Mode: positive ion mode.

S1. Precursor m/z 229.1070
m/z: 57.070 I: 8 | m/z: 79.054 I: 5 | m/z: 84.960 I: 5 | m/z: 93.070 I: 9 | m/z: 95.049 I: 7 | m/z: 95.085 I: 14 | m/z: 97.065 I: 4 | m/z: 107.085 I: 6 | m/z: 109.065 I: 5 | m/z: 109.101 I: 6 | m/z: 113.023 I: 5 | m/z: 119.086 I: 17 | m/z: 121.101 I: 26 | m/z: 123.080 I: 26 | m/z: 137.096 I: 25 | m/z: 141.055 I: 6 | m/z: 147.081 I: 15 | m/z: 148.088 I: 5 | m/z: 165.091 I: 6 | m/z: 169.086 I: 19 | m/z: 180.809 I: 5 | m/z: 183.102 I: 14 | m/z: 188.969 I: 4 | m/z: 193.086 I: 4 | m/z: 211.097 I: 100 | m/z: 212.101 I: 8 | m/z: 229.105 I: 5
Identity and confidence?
Likely formula C11H16O5 ([M+H]+, ion C11H17O5+). Estimated probability 0.94. Retention time: 115 s.
Peak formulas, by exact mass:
57.070 C4H9+
79.054 C6H7+
93.070 C7H9+
95.049 C6H7O+
95.085 C7H11+
97.065 C6H9O+
107.085 C8H11+
109.065 C7H9O+
109.101 C8H13+
113.023 C5H5O3+
119.086 C9H11+
121.101 C9H13+
123.080 C8H11O+
137.096 C9H13O+
141.055 C7H9O3+
147.081 C10H11O+
165.091 C10H13O2+
169.086 C9H13O3+
183.102 C10H15O3+
193.086 C11H13O3+
211.097 C11H15O4+
229.105 C11H17O5+ (precursor)

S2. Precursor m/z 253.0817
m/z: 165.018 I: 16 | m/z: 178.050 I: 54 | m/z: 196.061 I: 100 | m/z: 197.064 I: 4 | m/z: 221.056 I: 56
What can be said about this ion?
Likely formula C11H12N2O5 ([M+H]+, ion C11H13N2O5+). Likely class: Benzene and substituted derivatives. Estimated probability 0.93. Retention time: 109 s.
Peak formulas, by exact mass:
165.018 C8H5O4+
178.050 C9H8NO3+
196.061 C9H10NO4+
221.056 C10H9N2O4+

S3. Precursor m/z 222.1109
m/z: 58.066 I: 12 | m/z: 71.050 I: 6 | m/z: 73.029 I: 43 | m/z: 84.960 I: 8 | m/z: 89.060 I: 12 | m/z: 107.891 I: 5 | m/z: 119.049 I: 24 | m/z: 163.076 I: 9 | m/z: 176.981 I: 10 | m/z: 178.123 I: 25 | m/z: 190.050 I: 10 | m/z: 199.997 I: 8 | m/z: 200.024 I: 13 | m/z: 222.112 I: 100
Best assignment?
Ion formula C10H17NNaO3+; adduct and structure open. This ion alone may not settle the call. Estimated probability 0.93. Retention time: 113 s.
Peak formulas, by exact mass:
58.066 C3H8N+
71.050 C4H7O+
73.029 C3H5O2+
89.060 C4H9O2+
119.049 C8H7O+
163.076 C10H11O2+
222.112 C10H17NNaO3+ (precursor)

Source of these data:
Source given for the study: environmental samples
Mass spectrometer: Q Exactive
Preparation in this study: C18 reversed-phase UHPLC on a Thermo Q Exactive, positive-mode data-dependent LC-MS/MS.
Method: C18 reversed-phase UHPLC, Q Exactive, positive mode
Data set: EMP 500 Metabolomics
Tags: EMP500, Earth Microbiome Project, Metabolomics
